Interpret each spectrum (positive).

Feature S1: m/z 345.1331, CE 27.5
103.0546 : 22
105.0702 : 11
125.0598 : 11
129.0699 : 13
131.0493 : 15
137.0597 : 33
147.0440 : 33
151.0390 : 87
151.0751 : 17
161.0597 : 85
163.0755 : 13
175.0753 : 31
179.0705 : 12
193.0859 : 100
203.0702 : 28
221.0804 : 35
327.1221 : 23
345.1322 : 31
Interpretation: Ion C19H21O6+, likely [M+H]+ of C19H20O6; structure open.
Annotated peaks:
  m/z 345.1322 precursor
  m/z 327.1221 C19H19O5+ (H2O lost)
  m/z 221.0804 C12H13O4+ (C7H8O2 lost)
  m/z 203.0702 C12H11O3+ (C7H10O3 lost)
  m/z 193.0859 C11H13O3+ (C8H8O3 lost)
  m/z 179.0705 C10H11O3+ (C9H10O3 lost)
  m/z 175.0753 C11H11O2+ (C8H10O4 lost)
  m/z 163.0755 C10H11O2+ (C9H10O4 lost)
  m/z 161.0597 C10H9O2+ (C9H12O4 lost)
  m/z 151.0751 C9H11O2+ (C10H10O4 lost)
  m/z 151.0390 C8H7O3+ (C11H14O3 lost)
  m/z 147.0440 C9H7O2+ (C10H14O4 lost)
  m/z 137.0597 C8H9O2+
  m/z 131.0493 C9H7O+
  m/z 129.0699 C10H9+
  m/z 125.0598 C7H9O2+
  m/z 105.0702 C8H9+
  m/z 103.0546 C8H7+

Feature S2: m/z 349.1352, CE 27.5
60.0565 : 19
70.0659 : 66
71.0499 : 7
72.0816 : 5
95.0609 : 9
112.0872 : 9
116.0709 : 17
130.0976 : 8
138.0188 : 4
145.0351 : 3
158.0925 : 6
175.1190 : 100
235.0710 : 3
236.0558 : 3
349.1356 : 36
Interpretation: Ion C12H21N4O8+, likely [M+H]+ of C12H20N4O8; structure open. Likely class: Carboxylic acids and derivatives.
Possible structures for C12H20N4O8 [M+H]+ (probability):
  N=C(N)NCCCC(NC(=O)C(O)(CC(=O)O)CC(=O)O)C(=O)O, p=17%
  NC(N)=NCCCC(N)C(=O)OC(=O)CC(O)(CC(=O)O)C(=O)O, p=4%
  N2-(2-Carboxymethyl-2-hydroxysuccinoyl)arginine, COC(=O)C(O)(CC(=O)O)C(=O)NC(CCCNC(=N)N)C(=O)O, p=3%
  not listed, p=76%
Annotated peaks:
  m/z 349.1356 precursor
  m/z 175.1190 C6H15N4O2+ (C6H6O6 lost)
  m/z 158.0925 C6H12N3O2+ (C6H9NO6 lost)
  m/z 130.0976 C5H12N3O+
  m/z 116.0709 C5H10NO2+
  m/z 112.0872 C5H10N3+
  m/z 95.0609 C5H7N2+
  m/z 72.0816 C4H10N+
  m/z 71.0499 C4H7O+
  m/z 70.0659 C4H8N+

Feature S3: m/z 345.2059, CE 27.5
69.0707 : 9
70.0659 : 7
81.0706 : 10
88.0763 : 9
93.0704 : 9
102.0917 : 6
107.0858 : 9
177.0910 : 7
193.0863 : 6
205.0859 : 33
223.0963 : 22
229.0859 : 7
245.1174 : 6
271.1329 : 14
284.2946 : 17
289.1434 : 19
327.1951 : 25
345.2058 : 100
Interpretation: Level 4: C21H29O4+.
Annotated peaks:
  m/z 345.2058 precursor
  m/z 327.1951 C21H27O3+ (H2O lost)
  m/z 289.1434 C17H21O4+ (C4H8 lost)
  m/z 271.1329 C17H19O3+ (C4H10O lost)
  m/z 245.1174 C15H17O3+ (C6H12O lost)
  m/z 229.0859 C14H13O3+ (C7H16O lost)
  m/z 223.0963 C12H15O4+ (C9H14 lost)
  m/z 205.0859 C12H13O3+ (C9H16O lost)
  m/z 193.0863 C11H13O3+ (C10H16O lost)
  m/z 177.0910 C11H13O2+ (C10H16O2 lost)
  m/z 107.0858 C8H11+
  m/z 93.0704 C7H9+
  m/z 81.0706 C6H9+
  m/z 69.0707 C5H9+

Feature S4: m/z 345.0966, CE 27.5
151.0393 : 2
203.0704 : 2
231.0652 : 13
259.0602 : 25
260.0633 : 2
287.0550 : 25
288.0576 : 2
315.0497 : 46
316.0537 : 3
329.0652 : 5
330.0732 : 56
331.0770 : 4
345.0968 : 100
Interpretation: Pachypodol, C18H16O7, [M+H]+, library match (level 2). SMILES O(C)c1c(-c2ccc(O)c(OC)c2)oc2cc(OC)cc(O)c2c1=O Could also be Ayanin (COc1cc(O)c2c(=O)c(OC)c(-c3ccc(OC)c(O)c3)oc2c1). Belongs to Phenylpropanoids and polyketides / Flavonoids.
Annotated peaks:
  m/z 345.0968 precursor
  m/z 330.0732 C17H14O7+•
  m/z 329.0652 C17H13O7+ (CH4 lost)
  m/z 315.0497 C16H11O7+ (C2H6 lost)
  m/z 287.0550 C15H11O6+ (C3H6O lost)
  m/z 259.0602 C14H11O5+ (C4H6O2 lost)
  m/z 231.0652 C13H11O4+ (C5H6O3 lost)
  m/z 203.0704 C12H11O3+ (C6H6O4 lost)
  m/z 151.0393 C8H7O3+ (C10H10O4 lost)

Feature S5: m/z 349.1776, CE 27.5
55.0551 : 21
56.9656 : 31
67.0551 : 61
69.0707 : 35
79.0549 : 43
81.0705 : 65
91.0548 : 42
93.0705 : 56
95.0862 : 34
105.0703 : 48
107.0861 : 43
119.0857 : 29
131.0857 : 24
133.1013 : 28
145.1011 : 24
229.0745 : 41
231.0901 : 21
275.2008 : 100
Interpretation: Ion C18H30KO4+, likely [M+K]+ of C18H30O4; structure open.
Annotated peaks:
  m/z 275.2008 C18H27O2+ (H3KO2 lost)
  m/z 145.1011 C11H13+
  m/z 133.1013 C10H13+
  m/z 131.0857 C10H11+
  m/z 119.0857 C9H11+
  m/z 107.0861 C8H11+
  m/z 105.0703 C8H9+
  m/z 95.0862 C7H11+
  m/z 93.0705 C7H9+
  m/z 91.0548 C7H7+
  m/z 81.0705 C6H9+
  m/z 79.0549 C6H7+
  m/z 69.0707 C5H9+
  m/z 67.0551 C5H7+
  m/z 55.0551 C4H7+

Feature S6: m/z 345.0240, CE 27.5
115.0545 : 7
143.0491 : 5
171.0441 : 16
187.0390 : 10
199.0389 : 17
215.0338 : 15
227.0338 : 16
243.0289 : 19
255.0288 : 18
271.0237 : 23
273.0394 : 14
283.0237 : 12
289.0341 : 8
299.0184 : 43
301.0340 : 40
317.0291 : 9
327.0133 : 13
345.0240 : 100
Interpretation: Composition C16H9O9+; not identified further.
Annotated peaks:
  m/z 345.0240 precursor
  m/z 317.0291 C15H9O8+ (CO lost)
  m/z 301.0340 C15H9O7+ (CO2 lost)
  m/z 289.0341 C14H9O7+ (C2O2 lost)
  m/z 273.0394 C14H9O6+ (C2O3 lost)
  m/z 243.0289 C13H7O5+ (C3H2O4 lost)
  m/z 227.0338 C13H7O4+ (C3H2O5 lost)
  m/z 215.0338 C12H7O4+ (C4H2O5 lost)
  m/z 199.0389 C12H7O3+ (C4H2O6 lost)

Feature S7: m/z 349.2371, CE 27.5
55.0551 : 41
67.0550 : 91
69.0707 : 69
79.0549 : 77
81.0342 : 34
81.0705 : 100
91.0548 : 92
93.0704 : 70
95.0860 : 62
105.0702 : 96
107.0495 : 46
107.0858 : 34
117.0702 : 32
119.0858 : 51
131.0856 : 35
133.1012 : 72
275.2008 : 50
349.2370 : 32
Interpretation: Composition C21H33O4+; not identified further.
Possible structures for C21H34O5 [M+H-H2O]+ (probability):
  CCC=CCC1C(=O)C=CC1CCCCCCCC(=O)OCC(O)CO, p=38%
  not listed, p=62%
Annotated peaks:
  m/z 349.2370 precursor
  m/z 275.2008 C18H27O2+ (C3H6O2 lost)
  m/z 133.1012 C10H13+
  m/z 131.0856 C10H11+
  m/z 119.0858 C9H11+
  m/z 117.0702 C9H9+
  m/z 107.0858 C8H11+
  m/z 107.0495 C7H7O+
  m/z 105.0702 C8H9+
  m/z 95.0860 C7H11+
  m/z 93.0704 C7H9+
  m/z 91.0548 C7H7+
  m/z 81.0705 C6H9+
  m/z 81.0342 C5H5O+
  m/z 79.0549 C6H7+
  m/z 69.0707 C5H9+
  m/z 67.0550 C5H7+
  m/z 55.0551 C4H7+

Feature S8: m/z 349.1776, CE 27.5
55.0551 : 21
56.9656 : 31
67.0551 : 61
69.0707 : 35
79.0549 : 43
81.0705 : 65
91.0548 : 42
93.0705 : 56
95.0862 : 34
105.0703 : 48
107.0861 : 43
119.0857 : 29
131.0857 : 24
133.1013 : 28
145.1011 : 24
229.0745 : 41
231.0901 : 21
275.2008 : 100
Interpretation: Ion C18H30KO4+, likely [M+K]+ of C18H30O4; structure open.
Annotated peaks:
  m/z 275.2008 C18H27O2+ (H3KO2 lost)
  m/z 145.1011 C11H13+
  m/z 133.1013 C10H13+
  m/z 131.0857 C10H11+
  m/z 119.0857 C9H11+
  m/z 107.0861 C8H11+
  m/z 105.0703 C8H9+
  m/z 95.0862 C7H11+
  m/z 93.0705 C7H9+
  m/z 91.0548 C7H7+
  m/z 81.0705 C6H9+
  m/z 79.0549 C6H7+
  m/z 69.0707 C5H9+
  m/z 67.0551 C5H7+
  m/z 55.0551 C4H7+

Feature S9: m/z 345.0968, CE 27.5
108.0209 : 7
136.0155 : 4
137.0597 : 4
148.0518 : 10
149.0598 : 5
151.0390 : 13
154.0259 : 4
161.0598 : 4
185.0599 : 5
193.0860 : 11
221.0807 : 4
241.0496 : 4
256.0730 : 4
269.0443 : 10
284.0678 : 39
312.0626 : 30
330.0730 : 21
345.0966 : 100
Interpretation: Ion C18H17O7+, likely [M+H]+ of C18H16O7; structure open. Likely class: Flavonoids.
Possible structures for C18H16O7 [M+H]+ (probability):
  Cirsilineol, COc1cc(-c2cc(=O)c3c(O)c(OC)c(OC)cc3o2)ccc1O, p=50%
  Eupatorin, COc1ccc(-c2cc(=O)c3c(O)c(OC)c(OC)cc3o2)cc1O, p=31%
  not listed, p=19%
Annotated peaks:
  m/z 345.0966 precursor
  m/z 330.0730 C17H14O7+•
  m/z 312.0626 C17H12O6+•
  m/z 284.0678 C16H12O5+•
  m/z 269.0443 C15H9O5+ (C3H8O2 lost)
  m/z 256.0730 C15H12O4+•
  m/z 241.0496 C14H9O4+ (C4H8O3 lost)
  m/z 221.0807 C12H13O4+ (C6H4O3 lost)
  m/z 193.0860 C11H13O3+ (C7H4O4 lost)
  m/z 185.0599 C12H9O2+ (C6H8O5 lost)
  m/z 161.0598 C10H9O2+ (C8H8O5 lost)
  m/z 151.0390 C8H7O3+ (C10H10O4 lost)
  m/z 149.0598 C9H9O2+ (C9H8O5 lost)
  m/z 148.0518 C9H8O2+•
  m/z 137.0597 C8H9O2+
  m/z 136.0155 C7H4O3+•
  m/z 108.0209 C6H4O2+•

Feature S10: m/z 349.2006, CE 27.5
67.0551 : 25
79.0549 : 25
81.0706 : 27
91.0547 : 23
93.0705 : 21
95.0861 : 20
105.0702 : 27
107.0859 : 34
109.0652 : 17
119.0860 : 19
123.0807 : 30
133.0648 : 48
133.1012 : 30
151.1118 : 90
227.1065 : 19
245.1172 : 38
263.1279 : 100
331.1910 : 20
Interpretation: Composition C20H29O5+; not identified further.
Annotated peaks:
  m/z 331.1910 C20H27O4+ (H2O lost)
  m/z 263.1279 C15H19O4+ (C5H10O lost)
  m/z 245.1172 C15H17O3+ (C5H12O2 lost)
  m/z 151.1118 C10H15O+ (C10H14O4 lost)
  m/z 133.1012 C10H13+
  m/z 133.0648 C9H9O+
  m/z 123.0807 C8H11O+
  m/z 119.0860 C9H11+
  m/z 109.0652 C7H9O+
  m/z 107.0859 C8H11+
  m/z 105.0702 C8H9+
  m/z 95.0861 C7H11+
  m/z 93.0705 C7H9+
  m/z 91.0547 C7H7+
  m/z 81.0706 C6H9+
  m/z 79.0549 C6H7+
  m/z 67.0551 C5H7+

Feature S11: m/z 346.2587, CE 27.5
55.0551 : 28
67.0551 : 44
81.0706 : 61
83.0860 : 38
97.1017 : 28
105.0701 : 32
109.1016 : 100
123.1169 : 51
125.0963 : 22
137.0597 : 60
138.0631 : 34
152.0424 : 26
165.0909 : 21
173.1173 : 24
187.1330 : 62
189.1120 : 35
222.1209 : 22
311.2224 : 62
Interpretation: Ion C18H36NO5+, likely [M+NH4]+ of C18H32O5; structure open.
Annotated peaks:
  m/z 311.2224 C18H31O4+ (H2O + NH3 lost)
  m/z 189.1120 C9H17O4+ (C9H19NO lost)
  m/z 187.1330 C10H19O3+ (C8H17NO2 lost)
  m/z 173.1173 C9H17O3+ (C9H19NO2 lost)
  m/z 165.0909 C10H13O2+ (C8H23NO3 lost)
  m/z 137.0597 C8H9O2+
  m/z 125.0963 C8H13O+
  m/z 123.1169 C9H15+
  m/z 109.1016 C8H13+
  m/z 105.0701 C8H9+
  m/z 97.1017 C7H13+
  m/z 83.0860 C6H11+
  m/z 81.0706 C6H9+
  m/z 67.0551 C5H7+
  m/z 55.0551 C4H7+

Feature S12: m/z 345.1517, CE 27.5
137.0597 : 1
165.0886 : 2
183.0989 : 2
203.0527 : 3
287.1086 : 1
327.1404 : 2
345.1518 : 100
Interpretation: Ion C14H26NaO8+, likely [M+Na]+ of C14H26O8; structure open.
Annotated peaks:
  m/z 345.1518 precursor
  m/z 203.0527 C6H12NaO6+ (C8H14O2 lost)
  m/z 183.0989 C8H16NaO3+ (C6H10O5 lost)
  m/z 165.0886 C8H14NaO2+ (C6H12O6 lost)
  m/z 137.0597 C8H9O2+

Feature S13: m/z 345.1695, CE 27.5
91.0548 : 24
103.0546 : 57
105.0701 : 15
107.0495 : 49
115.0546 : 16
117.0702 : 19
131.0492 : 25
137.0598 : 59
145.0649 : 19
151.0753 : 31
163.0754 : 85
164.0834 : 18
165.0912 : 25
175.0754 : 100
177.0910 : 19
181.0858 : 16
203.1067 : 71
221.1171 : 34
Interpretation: Composition C20H25O5+; not identified further.
Annotated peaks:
  m/z 221.1171 C13H17O3+ (C7H8O2 lost)
  m/z 203.1067 C13H15O2+ (C7H10O3 lost)
  m/z 181.0858 C10H13O3+ (C10H12O2 lost)
  m/z 177.0910 C11H13O2+ (C9H12O3 lost)
  m/z 175.0754 C11H11O2+ (C9H14O3 lost)
  m/z 165.0912 C10H13O2+ (C10H12O3 lost)
  m/z 164.0834 C10H12O2+•
  m/z 163.0754 C10H11O2+ (C10H14O3 lost)
  m/z 151.0753 C9H11O2+ (C11H14O3 lost)
  m/z 145.0649 C10H9O+
  m/z 137.0598 C8H9O2+
  m/z 131.0492 C9H7O+
  m/z 117.0702 C9H9+
  m/z 115.0546 C9H7+
  m/z 107.0495 C7H7O+
  m/z 105.0701 C8H9+
  m/z 103.0546 C8H7+
  m/z 91.0548 C7H7+

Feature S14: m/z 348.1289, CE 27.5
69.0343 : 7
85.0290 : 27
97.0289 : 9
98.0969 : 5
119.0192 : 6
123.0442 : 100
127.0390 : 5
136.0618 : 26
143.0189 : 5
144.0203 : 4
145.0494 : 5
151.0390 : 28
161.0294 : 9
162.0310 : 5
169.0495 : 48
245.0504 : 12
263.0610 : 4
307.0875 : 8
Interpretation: Ion C14H22NO9+, likely [M+NH4]+ of C14H18O9; structure open. Likely class: Organooxygen compounds.
Possible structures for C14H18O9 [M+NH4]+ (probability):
  O=C(O)Cc1ccc(O)cc1OC1OC(CO)C(O)C(O)C1O, p=44%
  Phenylacetic acid + 2O, O-Hex, O=C(O)Cc1cc(O)ccc1OC1OC(CO)C(O)C(O)C1O, p=17%
  O=C(O)Cc1ccc(O)c(OC2OC(CO)C(O)C(O)C2O)c1, p=5%
  not listed, p=34%
Annotated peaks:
  m/z 169.0495 C8H9O4+ (C6H13NO5 lost)
  m/z 151.0390 C8H7O3+ (C6H15NO6 lost)
  m/z 145.0494 C6H9O4+
  m/z 143.0189 C2H7O7+
  m/z 127.0390 C6H7O3+
  m/z 123.0442 C7H7O2+
  m/z 97.0289 C5H5O2+
  m/z 85.0290 C4H5O2+
  m/z 69.0343 C4H5O+

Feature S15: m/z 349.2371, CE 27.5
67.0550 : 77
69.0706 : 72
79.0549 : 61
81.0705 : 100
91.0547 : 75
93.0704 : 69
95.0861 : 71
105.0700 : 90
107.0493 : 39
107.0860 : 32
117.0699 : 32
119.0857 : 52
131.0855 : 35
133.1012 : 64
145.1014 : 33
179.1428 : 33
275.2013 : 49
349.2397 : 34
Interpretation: Composition C21H33O4+; not identified further.
Possible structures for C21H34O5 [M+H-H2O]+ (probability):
  CCC=CCC1C(=O)C=CC1CCCCCCCC(=O)OCC(O)CO, p=38%
  not listed, p=62%
Annotated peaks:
  m/z 349.2397 precursor
  m/z 275.2013 C18H27O2+ (C3H6O2 lost)
  m/z 179.1428 C12H19O+ (C9H14O3 lost)
  m/z 145.1014 C11H13+
  m/z 133.1012 C10H13+
  m/z 131.0855 C10H11+
  m/z 119.0857 C9H11+
  m/z 117.0699 C9H9+
  m/z 107.0860 C8H11+
  m/z 107.0493 C7H7O+
  m/z 105.0700 C8H9+
  m/z 95.0861 C7H11+
  m/z 93.0704 C7H9+
  m/z 91.0547 C7H7+
  m/z 81.0705 C6H9+
  m/z 79.0549 C6H7+
  m/z 69.0706 C5H9+
  m/z 67.0550 C5H7+

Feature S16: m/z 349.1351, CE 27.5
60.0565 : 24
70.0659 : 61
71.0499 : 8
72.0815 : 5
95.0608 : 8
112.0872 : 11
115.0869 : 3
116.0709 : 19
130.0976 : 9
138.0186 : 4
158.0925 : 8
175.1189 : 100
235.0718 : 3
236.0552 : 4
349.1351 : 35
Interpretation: Ion C12H21N4O8+, likely [M+H]+ of C12H20N4O8; structure open. Likely class: Carboxylic acids and derivatives.
Possible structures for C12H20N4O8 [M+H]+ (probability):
  N=C(N)NCCCC(NC(=O)C(O)(CC(=O)O)CC(=O)O)C(=O)O, p=17%
  NC(N)=NCCCC(N)C(=O)OC(=O)CC(O)(CC(=O)O)C(=O)O, p=4%
  N2-(2-Carboxymethyl-2-hydroxysuccinoyl)arginine, COC(=O)C(O)(CC(=O)O)C(=O)NC(CCCNC(=N)N)C(=O)O, p=3%
  not listed, p=76%
Annotated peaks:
  m/z 349.1351 precursor
  m/z 175.1189 C6H15N4O2+ (C6H6O6 lost)
  m/z 158.0925 C6H12N3O2+ (C6H9NO6 lost)
  m/z 130.0976 C5H12N3O+
  m/z 116.0709 C5H10NO2+
  m/z 112.0872 C5H10N3+
  m/z 95.0608 C5H7N2+
  m/z 72.0815 C4H10N+
  m/z 71.0499 C4H7O+
  m/z 70.0659 C4H8N+

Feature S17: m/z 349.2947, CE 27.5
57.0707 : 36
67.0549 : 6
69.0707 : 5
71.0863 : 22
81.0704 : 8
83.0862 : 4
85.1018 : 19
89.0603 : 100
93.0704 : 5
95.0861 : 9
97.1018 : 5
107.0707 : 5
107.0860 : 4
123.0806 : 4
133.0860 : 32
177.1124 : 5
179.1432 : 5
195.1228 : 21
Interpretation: Ion C19H41O5+, likely [M+H]+ of C19H40O5; structure open. Likely class: Organooxygen compounds.
Possible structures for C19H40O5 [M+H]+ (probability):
  2-[2-[2-(2-undecoxyethoxy)ethoxy]ethoxy]ethanol, CCCCCCCCCCCOCCOCCOCCOCCO, p=43%
  not listed, p=57%
Annotated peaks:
  m/z 195.1228 C8H19O5+ (C11H22 lost)
  m/z 179.1432 C12H19O+ (C7H22O4 lost)
  m/z 107.0707 C4H11O3+
  m/z 97.1018 C7H13+
  m/z 95.0861 C7H11+
  m/z 93.0704 C7H9+
  m/z 85.1018 C6H13+
  m/z 81.0704 C6H9+
  m/z 71.0863 C5H11+
  m/z 69.0707 C5H9+
  m/z 67.0549 C5H7+
  m/z 57.0707 C4H9+

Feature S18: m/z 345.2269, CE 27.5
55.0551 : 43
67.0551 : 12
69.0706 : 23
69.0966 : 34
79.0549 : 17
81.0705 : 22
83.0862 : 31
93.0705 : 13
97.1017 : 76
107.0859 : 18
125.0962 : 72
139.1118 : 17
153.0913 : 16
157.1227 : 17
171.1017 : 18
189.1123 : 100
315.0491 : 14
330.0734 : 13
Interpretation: Ion C18H33O6+, likely [M+H]+ of C18H32O6; structure open.
Possible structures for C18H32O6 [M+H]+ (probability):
  O=C(O)CCCCCCCCOC(=O)CCCCCCCC(=O)O (in silico), p=10%
  CCCCCCC(CC(=O)O)OC(=O)CCCCCCCC(=O)O (in silico), p=3%
  not listed, p=87%
Annotated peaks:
  m/z 189.1123 C9H17O4+ (C9H16O2 lost)
  m/z 171.1017 C9H15O3+ (C9H18O3 lost)
  m/z 157.1227 C9H17O2+ (C9H16O4 lost)
  m/z 153.0913 C9H13O2+ (C9H20O4 lost)
  m/z 139.1118 C9H15O+
  m/z 125.0962 C8H13O+
  m/z 107.0859 C8H11+
  m/z 97.1017 C7H13+
  m/z 93.0705 C7H9+
  m/z 83.0862 C6H11+
  m/z 81.0705 C6H9+
  m/z 79.0549 C6H7+
  m/z 69.0706 C5H9+
  m/z 67.0551 C5H7+
  m/z 55.0551 C4H7+

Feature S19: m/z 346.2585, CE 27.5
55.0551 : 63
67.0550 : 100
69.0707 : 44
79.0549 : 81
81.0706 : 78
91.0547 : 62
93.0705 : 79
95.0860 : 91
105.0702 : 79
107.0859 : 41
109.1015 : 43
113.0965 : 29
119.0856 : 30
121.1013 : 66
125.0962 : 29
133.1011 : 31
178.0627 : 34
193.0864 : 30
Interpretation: Ion C18H36NO5+, likely [M+NH4]+ of C18H32O5; structure open.
Annotated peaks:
  m/z 133.1011 C10H13+
  m/z 125.0962 C8H13O+
  m/z 121.1013 C9H13+
  m/z 119.0856 C9H11+
  m/z 113.0965 C7H13O+
  m/z 109.1015 C8H13+
  m/z 107.0859 C8H11+
  m/z 105.0702 C8H9+
  m/z 95.0860 C7H11+
  m/z 93.0705 C7H9+
  m/z 91.0547 C7H7+
  m/z 81.0706 C6H9+
  m/z 79.0549 C6H7+
  m/z 69.0707 C5H9+
  m/z 67.0550 C5H7+
  m/z 55.0551 C4H7+

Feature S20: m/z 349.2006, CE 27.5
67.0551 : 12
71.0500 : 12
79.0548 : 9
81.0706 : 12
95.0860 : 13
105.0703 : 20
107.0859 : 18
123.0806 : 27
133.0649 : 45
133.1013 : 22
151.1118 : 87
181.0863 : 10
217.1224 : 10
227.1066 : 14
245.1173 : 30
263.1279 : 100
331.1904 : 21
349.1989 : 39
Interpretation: Composition C20H29O5+; not identified further.
Annotated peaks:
  m/z 349.1989 precursor
  m/z 331.1904 C20H27O4+ (H2O lost)
  m/z 263.1279 C15H19O4+ (C5H10O lost)
  m/z 245.1173 C15H17O3+ (C5H12O2 lost)
  m/z 217.1224 C14H17O2+ (C6H12O3 lost)
  m/z 181.0863 C10H13O3+ (C10H16O2 lost)
  m/z 151.1118 C10H15O+ (C10H14O4 lost)
  m/z 133.1013 C10H13+
  m/z 133.0649 C9H9O+
  m/z 123.0806 C8H11O+
  m/z 107.0859 C8H11+
  m/z 105.0703 C8H9+
  m/z 95.0860 C7H11+
  m/z 81.0706 C6H9+
  m/z 79.0548 C6H7+
  m/z 71.0500 C4H7O+
  m/z 67.0551 C5H7+

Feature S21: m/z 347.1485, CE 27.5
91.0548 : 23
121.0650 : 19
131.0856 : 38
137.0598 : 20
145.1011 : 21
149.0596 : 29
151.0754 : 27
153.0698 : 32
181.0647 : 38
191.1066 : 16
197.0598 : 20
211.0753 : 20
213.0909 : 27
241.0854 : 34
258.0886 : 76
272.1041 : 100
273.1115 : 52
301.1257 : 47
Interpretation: Ion C19H23O6+, likely [M+H]+ of C19H22O6; structure open.
Possible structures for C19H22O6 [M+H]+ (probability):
  COc1cc(C=Cc2ccc(OC(CO)CO)c(OC)c2)ccc1O (in silico), p=11%
  not listed, p=89%
Annotated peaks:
  m/z 272.1041 C16H16O4+•
  m/z 258.0886 C15H14O4+•
  m/z 241.0854 C15H13O3+ (C4H10O3 lost)
  m/z 213.0909 C14H13O2+ (C5H10O4 lost)
  m/z 211.0753 C14H11O2+ (C5H12O4 lost)
  m/z 197.0598 C13H9O2+ (C6H14O4 lost)
  m/z 191.1066 C12H15O2+ (C7H8O4 lost)
  m/z 181.0647 C13H9O+ (C6H14O5 lost)
  m/z 153.0698 C12H9+ (C7H14O6 lost)
  m/z 151.0754 C9H11O2+ (C10H12O4 lost)
  m/z 149.0596 C9H9O2+ (C10H14O4 lost)
  m/z 145.1011 C11H13+
  m/z 137.0598 C8H9O2+
  m/z 131.0856 C10H11+
  m/z 121.0650 C8H9O+
  m/z 91.0548 C7H7+

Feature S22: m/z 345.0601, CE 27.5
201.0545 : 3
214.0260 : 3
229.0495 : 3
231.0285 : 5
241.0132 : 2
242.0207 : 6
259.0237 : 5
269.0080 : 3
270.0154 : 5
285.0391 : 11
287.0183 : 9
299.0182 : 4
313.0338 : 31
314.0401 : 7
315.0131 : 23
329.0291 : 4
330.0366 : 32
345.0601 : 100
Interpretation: Ion C17H13O8+, likely [M+H]+ of C17H12O8; structure open.
Possible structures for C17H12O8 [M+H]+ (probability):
  COc1cc2c(=O)oc3c(OC)c(O)cc4c(=O)oc(c1OC)c2c34, p=37%
  COc1c(OC)c2oc(=O)c3cc(O)c(O)c4oc(=O)c(c1C)c2c43, p=13%
  COc1cc2c(=O)oc3c(OC)c(OC)cc4c(=O)oc(c1O)c2c34, p=10%
  COc1cc2oc(=O)c3c(OC)c(O)cc4oc(=O)c(c1OC)c2c43, p=3%
  not listed, p=37%
Annotated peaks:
  m/z 345.0601 precursor
  m/z 330.0366 C16H10O8+•
  m/z 329.0291 C16H9O8+ (CH4 lost)
  m/z 313.0338 C16H9O7+ (CH4O lost)
  m/z 285.0391 C15H9O6+ (C2H4O2 lost)
  m/z 259.0237 C13H7O6+ (C4H6O2 lost)
  m/z 231.0285 C12H7O5+ (C5H6O3 lost)
  m/z 229.0495 C13H9O4+ (C4H4O4 lost)
  m/z 201.0545 C12H9O3+ (C5H4O5 lost)

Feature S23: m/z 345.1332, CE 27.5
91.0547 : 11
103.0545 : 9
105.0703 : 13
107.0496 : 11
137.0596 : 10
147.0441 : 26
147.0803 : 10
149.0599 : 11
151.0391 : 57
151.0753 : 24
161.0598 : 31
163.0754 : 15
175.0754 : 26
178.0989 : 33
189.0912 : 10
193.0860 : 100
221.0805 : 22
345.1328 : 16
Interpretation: Ion C19H21O6+, likely [M+H]+ of C19H20O6; structure open.
Annotated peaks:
  m/z 345.1328 precursor
  m/z 221.0805 C12H13O4+ (C7H8O2 lost)
  m/z 193.0860 C11H13O3+ (C8H8O3 lost)
  m/z 189.0912 C12H13O2+ (C7H8O4 lost)
  m/z 178.0989 C11H14O2+•
  m/z 175.0754 C11H11O2+ (C8H10O4 lost)
  m/z 163.0754 C10H11O2+ (C9H10O4 lost)
  m/z 161.0598 C10H9O2+ (C9H12O4 lost)
  m/z 151.0753 C9H11O2+ (C10H10O4 lost)
  m/z 151.0391 C8H7O3+ (C11H14O3 lost)
  m/z 149.0599 C9H9O2+ (C10H12O4 lost)
  m/z 147.0803 C10H11O+ (C9H10O5 lost)
  m/z 147.0441 C9H7O2+ (C10H14O4 lost)
  m/z 137.0596 C8H9O2+
  m/z 107.0496 C7H7O+
  m/z 105.0703 C8H9+
  m/z 103.0545 C8H7+
  m/z 91.0547 C7H7+

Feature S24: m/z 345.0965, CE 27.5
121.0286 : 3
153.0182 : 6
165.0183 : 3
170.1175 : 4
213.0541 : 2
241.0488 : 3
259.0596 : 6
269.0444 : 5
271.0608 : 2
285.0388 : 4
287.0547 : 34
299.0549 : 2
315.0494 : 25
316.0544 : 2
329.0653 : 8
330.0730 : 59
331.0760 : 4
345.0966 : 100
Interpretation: C18H16O7, [M+H]+: Pachypodol or an isomer (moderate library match). COc1cc(O)c2c(=O)c(OC)c(-c3ccc(O)c(OC)c3)oc2c1 The spectrum does not separate it from Ayanin (COc1cc(O)c2c(=O)c(OC)c(-c3ccc(OC)c(O)c3)oc2c1). Class: Phenylpropanoids and polyketides > Flavonoids. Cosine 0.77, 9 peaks.
Annotated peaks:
  m/z 345.0966 precursor
  m/z 330.0730 C17H14O7+•
  m/z 329.0653 C17H13O7+ (CH4 lost)
  m/z 315.0494 C16H11O7+ (C2H6 lost)
  m/z 299.0549 C16H11O6+ (C2H6O lost)
  m/z 287.0547 C15H11O6+ (C3H6O lost)
  m/z 271.0608 C15H11O5+ (C3H6O2 lost)
  m/z 259.0596 C14H11O5+ (C4H6O2 lost)

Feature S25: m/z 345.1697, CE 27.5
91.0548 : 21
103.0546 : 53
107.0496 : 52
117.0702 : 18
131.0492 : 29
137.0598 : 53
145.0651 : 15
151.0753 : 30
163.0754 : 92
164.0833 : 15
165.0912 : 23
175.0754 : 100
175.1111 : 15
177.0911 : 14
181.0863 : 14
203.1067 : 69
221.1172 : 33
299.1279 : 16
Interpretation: Composition C20H25O5+; not identified further.
Annotated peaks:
  m/z 299.1279 C18H19O4+ (C2H6O lost)
  m/z 221.1172 C13H17O3+ (C7H8O2 lost)
  m/z 203.1067 C13H15O2+ (C7H10O3 lost)
  m/z 181.0863 C10H13O3+ (C10H12O2 lost)
  m/z 177.0911 C11H13O2+ (C9H12O3 lost)
  m/z 175.1111 C12H15O+ (C8H10O4 lost)
  m/z 175.0754 C11H11O2+ (C9H14O3 lost)
  m/z 165.0912 C10H13O2+ (C10H12O3 lost)
  m/z 164.0833 C10H12O2+•
  m/z 163.0754 C10H11O2+ (C10H14O3 lost)
  m/z 151.0753 C9H11O2+ (C11H14O3 lost)
  m/z 145.0651 C10H9O+
  m/z 137.0598 C8H9O2+
  m/z 131.0492 C9H7O+
  m/z 117.0702 C9H9+
  m/z 107.0496 C7H7O+
  m/z 103.0546 C8H7+
  m/z 91.0548 C7H7+

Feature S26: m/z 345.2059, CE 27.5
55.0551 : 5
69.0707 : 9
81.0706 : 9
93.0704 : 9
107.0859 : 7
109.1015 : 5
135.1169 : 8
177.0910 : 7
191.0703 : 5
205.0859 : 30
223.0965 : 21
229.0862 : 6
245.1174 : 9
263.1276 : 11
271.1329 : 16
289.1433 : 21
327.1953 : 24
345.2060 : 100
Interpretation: Composition C21H29O4+; not identified further.
Annotated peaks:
  m/z 345.2060 precursor
  m/z 327.1953 C21H27O3+ (H2O lost)
  m/z 289.1433 C17H21O4+ (C4H8 lost)
  m/z 271.1329 C17H19O3+ (C4H10O lost)
  m/z 263.1276 C15H19O4+ (C6H10 lost)
  m/z 245.1174 C15H17O3+ (C6H12O lost)
  m/z 229.0862 C14H13O3+ (C7H16O lost)
  m/z 223.0965 C12H15O4+ (C9H14 lost)
  m/z 205.0859 C12H13O3+ (C9H16O lost)
  m/z 191.0703 C11H11O3+ (C10H18O lost)
  m/z 177.0910 C11H13O2+ (C10H16O2 lost)
  m/z 135.1169 C10H15+
  m/z 109.1015 C8H13+
  m/z 107.0859 C8H11+
  m/z 93.0704 C7H9+
  m/z 81.0706 C6H9+
  m/z 69.0707 C5H9+
  m/z 55.0551 C4H7+

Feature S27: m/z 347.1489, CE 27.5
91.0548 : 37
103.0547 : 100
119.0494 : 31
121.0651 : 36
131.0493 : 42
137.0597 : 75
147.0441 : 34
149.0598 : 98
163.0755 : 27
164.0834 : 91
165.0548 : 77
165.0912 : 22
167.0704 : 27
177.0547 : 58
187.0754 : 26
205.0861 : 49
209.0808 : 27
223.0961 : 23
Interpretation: Composition C19H23O6+; not identified further.
Annotated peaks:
  m/z 223.0961 C12H15O4+ (C7H8O2 lost)
  m/z 209.0808 C11H13O4+ (C8H10O2 lost)
  m/z 205.0861 C12H13O3+ (C7H10O3 lost)
  m/z 187.0754 C12H11O2+ (C7H12O4 lost)
  m/z 177.0547 C10H9O3+ (C9H14O3 lost)
  m/z 167.0704 C9H11O3+ (C10H12O3 lost)
  m/z 165.0912 C10H13O2+ (C9H10O4 lost)
  m/z 165.0548 C9H9O3+ (C10H14O3 lost)
  m/z 164.0834 C10H12O2+•
  m/z 163.0755 C10H11O2+ (C9H12O4 lost)
  m/z 149.0598 C9H9O2+ (C10H14O4 lost)
  m/z 147.0441 C9H7O2+
  m/z 137.0597 C8H9O2+
  m/z 131.0493 C9H7O+
  m/z 121.0651 C8H9O+
  m/z 119.0494 C8H7O+
  m/z 103.0547 C8H7+
  m/z 91.0548 C7H7+

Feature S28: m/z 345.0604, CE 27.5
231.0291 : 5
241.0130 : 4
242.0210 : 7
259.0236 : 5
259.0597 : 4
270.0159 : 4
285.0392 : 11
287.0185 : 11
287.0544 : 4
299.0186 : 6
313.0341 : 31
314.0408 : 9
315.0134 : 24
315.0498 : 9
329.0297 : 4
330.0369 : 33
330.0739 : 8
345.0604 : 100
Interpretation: Composition C17H13O8+; not identified further.
Annotated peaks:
  m/z 345.0604 precursor
  m/z 330.0369 C16H10O8+•
  m/z 329.0297 C16H9O8+ (CH4 lost)
  m/z 315.0498 C16H11O7+ (CH2O lost)
  m/z 313.0341 C16H9O7+ (CH4O lost)
  m/z 287.0544 C15H11O6+ (C2H2O2 lost)
  m/z 285.0392 C15H9O6+ (C2H4O2 lost)
  m/z 259.0597 C14H11O5+ (C3H2O3 lost)
  m/z 259.0236 C13H7O6+ (C4H6O2 lost)
  m/z 231.0291 C12H7O5+ (C5H6O3 lost)

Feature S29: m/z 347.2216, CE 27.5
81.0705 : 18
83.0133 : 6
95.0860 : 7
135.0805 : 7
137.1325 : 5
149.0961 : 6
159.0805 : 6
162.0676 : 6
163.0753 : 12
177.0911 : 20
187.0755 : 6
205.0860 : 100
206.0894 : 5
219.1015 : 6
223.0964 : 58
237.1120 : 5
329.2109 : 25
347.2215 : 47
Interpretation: Composition C21H31O4+; not identified further.
Annotated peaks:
  m/z 347.2215 precursor
  m/z 329.2109 C21H29O3+ (H2O lost)
  m/z 237.1120 C13H17O4+ (C8H14 lost)
  m/z 223.0964 C12H15O4+ (C9H16 lost)
  m/z 219.1015 C13H15O3+ (C8H16O lost)
  m/z 205.0860 C12H13O3+ (C9H18O lost)
  m/z 187.0755 C12H11O2+ (C9H20O2 lost)
  m/z 177.0911 C11H13O2+ (C10H18O2 lost)
  m/z 163.0753 C10H11O2+ (C11H20O2 lost)
  m/z 159.0805 C11H11O+ (C10H20O3 lost)
  m/z 149.0961 C10H13O+ (C11H18O3 lost)
  m/z 137.1325 C10H17+
  m/z 135.0805 C9H11O+
  m/z 95.0860 C7H11+
  m/z 83.0133 C4H3O2+
  m/z 81.0705 C6H9+

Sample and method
Study organism: Callistemon rigidus
Acquired on: Q Exactive
Dataset: Reference metabolome of Callistemon rigidus, several tissues, redundant spectra removed
